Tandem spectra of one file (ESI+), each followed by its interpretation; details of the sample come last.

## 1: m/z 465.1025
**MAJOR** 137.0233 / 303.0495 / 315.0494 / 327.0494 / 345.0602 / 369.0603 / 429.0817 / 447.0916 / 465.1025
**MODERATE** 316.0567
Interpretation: Ion formula C21H21O12+; adduct and structure open. CE 27.5.
Annotated peaks: 137.0233 C7H5O3+; 303.0495 C15H11O7+ (C6H10O5 lost); 315.0494 C16H11O7+ (C5H10O5 lost); 327.0494 C17H11O7+ (C4H10O5 lost); 345.0602 C17H13O8+ (C4H8O4 lost); 369.0603 C19H13O8+ (C2H8O4 lost); 429.0817 C21H17O10+ (2 H2O lost); 447.0916 C21H19O11+ (H2O lost); 465.1025 precursor

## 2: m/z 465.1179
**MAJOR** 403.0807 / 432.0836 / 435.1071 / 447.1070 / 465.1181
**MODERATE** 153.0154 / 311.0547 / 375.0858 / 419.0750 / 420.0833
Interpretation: Ion formula C25H21O9+; adduct and structure open. CE 27.5.
Annotated peaks: 311.0547 C17H11O6+ (C8H10O3 lost); 375.0858 C22H15O6+ (C3H6O3 lost); 403.0807 C23H15O7+ (C2H6O2 lost); 419.0750 C23H15O8+ (C2H6O lost); 420.0833 C23H16O8+•; 432.0836 C24H16O8+•; 435.1071 C24H19O8+ (CH2O lost); 447.1070 C25H19O8+ (H2O lost); 465.1181 precursor

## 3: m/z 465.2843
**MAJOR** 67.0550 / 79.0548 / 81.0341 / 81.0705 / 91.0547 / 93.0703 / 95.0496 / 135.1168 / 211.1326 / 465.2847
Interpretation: Ion formula C26H41O7+; adduct and structure open. CE 27.5.
Annotated peaks: 67.0550 C5H7+; 79.0548 C6H7+; 81.0341 C5H5O+; 81.0705 C6H9+; 91.0547 C7H7+; 93.0703 C7H9+; 95.0496 C6H7O+; 135.1168 C10H15+; 211.1326 C12H19O3+; 465.2847 precursor

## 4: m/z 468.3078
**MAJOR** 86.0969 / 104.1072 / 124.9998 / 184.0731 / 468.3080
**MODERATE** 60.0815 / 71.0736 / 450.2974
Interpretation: lysophosphatidylcholine; LPC 14:0; C22H46NO7P; [M+H]+. CE 27.5.
Annotated peaks: 60.0815 C3H10N+; 86.0969 C5H12N+; 104.1072 C5H14NO+; 124.9998 C2H6O4P+; 184.0731 C5H15NO4P+; 450.2974 C22H45NO6P+ (H2O lost); 468.3080 precursor

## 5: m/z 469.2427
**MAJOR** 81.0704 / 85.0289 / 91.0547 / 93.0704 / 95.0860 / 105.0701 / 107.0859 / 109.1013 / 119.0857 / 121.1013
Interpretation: Ion formula C24H37O9+; adduct and structure open. CE 27.5.
Annotated peaks: 81.0704 C6H9+; 85.0289 C4H5O2+; 91.0547 C7H7+; 93.0704 C7H9+; 95.0860 C7H11+; 105.0701 C8H9+; 107.0859 C8H11+; 109.1013 C8H13+; 119.0857 C9H11+; 121.1013 C9H13+

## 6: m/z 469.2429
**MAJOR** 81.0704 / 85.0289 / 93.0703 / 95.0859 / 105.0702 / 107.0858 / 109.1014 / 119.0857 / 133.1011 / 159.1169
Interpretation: Tentative composition C24H37O9+. CE 27.5.
Annotated peaks: 81.0704 C6H9+; 85.0289 C4H5O2+; 93.0703 C7H9+; 95.0859 C7H11+; 105.0702 C8H9+; 107.0858 C8H11+; 109.1014 C8H13+; 119.0857 C9H11+; 133.1011 C10H13+; 159.1169 C12H15+

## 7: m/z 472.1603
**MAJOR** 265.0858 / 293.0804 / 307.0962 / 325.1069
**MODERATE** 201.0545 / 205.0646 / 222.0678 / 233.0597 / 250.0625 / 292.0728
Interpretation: Ion formula C24H26NO9+; adduct and structure open. CE 27.5.
Annotated peaks: 201.0545 C12H9O3+; 205.0646 C15H9O+; 222.0678 C15H10O2+•; 233.0597 C16H9O2+; 250.0625 C16H10O3+•; 265.0858 C17H13O3+; 292.0728 C18H12O4+•; 293.0804 C18H13O4+ (C6H13NO5 lost); 307.0962 C19H15O4+ (C5H11NO5 lost); 325.1069 C19H17O5+ (C5H9NO4 lost)

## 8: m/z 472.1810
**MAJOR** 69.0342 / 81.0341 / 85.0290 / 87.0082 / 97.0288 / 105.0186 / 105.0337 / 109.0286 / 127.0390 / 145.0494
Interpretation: Likely formula C21H26O11 ([M+NH4]+, ion C21H30NO11+). CE 27.5.
Annotated peaks: 69.0342 C4H5O+; 81.0341 C5H5O+; 85.0290 C4H5O2+; 87.0082 C3H3O3+; 97.0288 C5H5O2+; 105.0186 C3H5O4+; 105.0337 C7H5O+; 109.0286 C6H5O2+; 127.0390 C6H7O3+; 145.0494 C6H9O4+

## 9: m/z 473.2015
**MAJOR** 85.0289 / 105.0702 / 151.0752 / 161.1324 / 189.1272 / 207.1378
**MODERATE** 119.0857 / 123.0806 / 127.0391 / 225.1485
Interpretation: Ion formula C22H33O11+; adduct and structure open. CE 27.5.
Annotated peaks: 85.0289 C4H5O2+; 105.0702 C8H9+; 119.0857 C9H11+; 123.0806 C8H11O+; 127.0391 C6H7O3+; 151.0752 C9H11O2+; 161.1324 C12H17+; 189.1272 C13H17O+; 207.1378 C13H19O2+; 225.1485 C13H21O3+

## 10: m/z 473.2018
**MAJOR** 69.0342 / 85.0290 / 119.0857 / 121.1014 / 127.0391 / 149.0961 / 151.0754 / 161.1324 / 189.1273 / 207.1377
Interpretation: Ion formula C22H33O11+; adduct and structure open. CE 27.5.
Annotated peaks: 69.0342 C4H5O+; 85.0290 C4H5O2+; 119.0857 C9H11+; 121.1014 C9H13+; 127.0391 C6H7O3+; 149.0961 C10H13O+; 151.0754 C9H11O2+; 161.1324 C12H17+; 189.1273 C13H17O+; 207.1377 C13H19O2+

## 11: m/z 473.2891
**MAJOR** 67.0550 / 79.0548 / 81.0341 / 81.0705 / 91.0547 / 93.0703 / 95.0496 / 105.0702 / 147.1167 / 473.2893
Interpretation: Ion formula C28H41O6+; adduct and structure open. CE 27.5.
Annotated peaks: 67.0550 C5H7+; 79.0548 C6H7+; 81.0341 C5H5O+; 81.0705 C6H9+; 91.0547 C7H7+; 93.0703 C7H9+; 95.0496 C6H7O+; 105.0702 C8H9+; 147.1167 C11H15+; 473.2893 precursor

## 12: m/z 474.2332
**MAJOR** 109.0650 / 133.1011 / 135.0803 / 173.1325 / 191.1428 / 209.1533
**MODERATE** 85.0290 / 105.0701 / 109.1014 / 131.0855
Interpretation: Likely formula C22H32O10 ([M+NH4]+, ion C22H36NO10+). CE 27.5.
Annotated peaks: 85.0290 C4H5O2+; 105.0701 C8H9+; 109.0650 C7H9O+; 109.1014 C8H13+; 131.0855 C10H11+; 133.1011 C10H13+; 135.0803 C9H11O+; 173.1325 C13H17+; 191.1428 C13H19O+; 209.1533 C13H21O2+

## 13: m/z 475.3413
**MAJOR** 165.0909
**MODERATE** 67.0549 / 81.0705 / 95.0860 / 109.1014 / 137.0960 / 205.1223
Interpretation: Ion formula C29H47O5+; adduct and structure open. CE 27.5.
Annotated peaks: 67.0549 C5H7+; 81.0705 C6H9+; 95.0860 C7H11+; 109.1014 C8H13+; 137.0960 C9H13O+; 165.0909 C10H13O2+; 205.1223 C13H17O2+

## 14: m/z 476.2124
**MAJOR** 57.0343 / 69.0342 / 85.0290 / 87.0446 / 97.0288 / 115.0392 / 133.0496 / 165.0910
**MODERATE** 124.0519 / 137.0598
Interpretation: Likely formula C21H30O11 ([M+NH4]+, ion C21H34NO11+). CE 27.5.
Annotated peaks: 57.0343 C3H5O+; 69.0342 C4H5O+; 85.0290 C4H5O2+; 87.0446 C4H7O2+; 97.0288 C5H5O2+; 115.0392 C5H7O3+; 124.0519 C7H8O2+•; 133.0496 C5H9O4+; 137.0598 C8H9O2+; 165.0910 C10H13O2+
Structure candidates for C21H30O11 [M+NH4]+, most likely first: 2-Methoxy-4-allylphenyl 6-O-apio-furanosyl-glucopyranoside, C=CCc1ccc(OC2OC(COC3OCC(O)(CO)C3O)C(O)C(O)C2O)c(OC)c1 0.50; Gein, C=CCc1ccc(OC2OC(COC3OCC(O)C(O)C3O)C(O)C(O)C2O)c(OC)c1 0.04; not listed 0.46

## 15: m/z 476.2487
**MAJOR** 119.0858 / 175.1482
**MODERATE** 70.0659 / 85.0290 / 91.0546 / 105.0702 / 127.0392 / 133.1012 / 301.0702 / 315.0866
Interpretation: Likely formula C22H34O10 ([M+NH4]+, ion C22H38NO10+). CE 27.5.
Annotated peaks: 85.0290 C4H5O2+; 91.0546 C7H7+; 105.0702 C8H9+; 119.0858 C9H11+; 127.0392 C6H7O3+; 133.1012 C10H13+; 175.1482 C13H19+

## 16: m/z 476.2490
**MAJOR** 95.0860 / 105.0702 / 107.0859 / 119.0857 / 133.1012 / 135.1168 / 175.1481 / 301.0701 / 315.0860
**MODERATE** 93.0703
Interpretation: Likely formula C22H34O10 ([M+NH4]+, ion C22H38NO10+). CE 27.5.
Annotated peaks: 93.0703 C7H9+; 95.0860 C7H11+; 105.0702 C8H9+; 107.0859 C8H11+; 119.0857 C9H11+; 133.1012 C10H13+; 135.1168 C10H15+; 175.1481 C13H19+

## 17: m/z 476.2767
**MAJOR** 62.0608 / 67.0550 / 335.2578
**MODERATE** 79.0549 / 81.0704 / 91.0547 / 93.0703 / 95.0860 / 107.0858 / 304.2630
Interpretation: Level 3: LPE 18:3 | C23H42NO7P | [M+H]+. CE 27.5.
Annotated peaks: 62.0608 C2H8NO+; 67.0550 C5H7+; 79.0549 C6H7+; 81.0704 C6H9+; 91.0547 C7H7+; 93.0703 C7H9+; 95.0860 C7H11+; 107.0858 C8H11+; 304.2630 C20H34NO+ (C3H9O6P lost); 335.2578 C21H35O3+ (C2H8NO4P lost)

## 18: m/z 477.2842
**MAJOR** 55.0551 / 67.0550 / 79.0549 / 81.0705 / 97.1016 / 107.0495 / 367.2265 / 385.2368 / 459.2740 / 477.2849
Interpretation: Ion formula C27H41O7+; adduct and structure open. CE 27.5.
Annotated peaks: 55.0551 C4H7+; 67.0550 C5H7+; 79.0549 C6H7+; 81.0705 C6H9+; 97.1016 C7H13+; 107.0495 C7H7O+; 367.2265 C24H31O3+ (C3H10O4 lost); 385.2368 C24H33O4+ (C3H8O3 lost); 459.2740 C27H39O6+ (H2O lost); 477.2849 precursor

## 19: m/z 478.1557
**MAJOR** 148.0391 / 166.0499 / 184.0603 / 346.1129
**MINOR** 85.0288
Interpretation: Tentative composition C19H28NO13+. CE 27.5.
Annotated peaks: 85.0288 C4H5O2+; 148.0391 C8H6NO2+; 166.0499 C8H8NO3+; 184.0603 C8H10NO4+; 346.1129 C14H20NO9+ (C5H8O4 lost)

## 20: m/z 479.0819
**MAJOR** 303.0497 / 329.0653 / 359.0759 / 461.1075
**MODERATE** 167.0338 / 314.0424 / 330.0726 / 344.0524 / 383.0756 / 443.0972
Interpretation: Ion formula C21H19O13+; adduct and structure open. CE 27.5.
Annotated peaks: 167.0338 C8H7O4+; 303.0497 C15H11O7+ (C6H8O6 lost); 329.0653 C17H13O7+ (C4H6O6 lost); 330.0726 C17H14O7+•; 344.0524 C17H12O8+•; 359.0759 C18H15O8+ (C3H4O5 lost); 383.0756 C20H15O8+ (CH4O5 lost)

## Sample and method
Source given for the study: Cyperus rotundus
Instrument: Q Exactive
Dataset: Reference metabolome of Cyperus rotundus, several tissues, redundant spectra removed
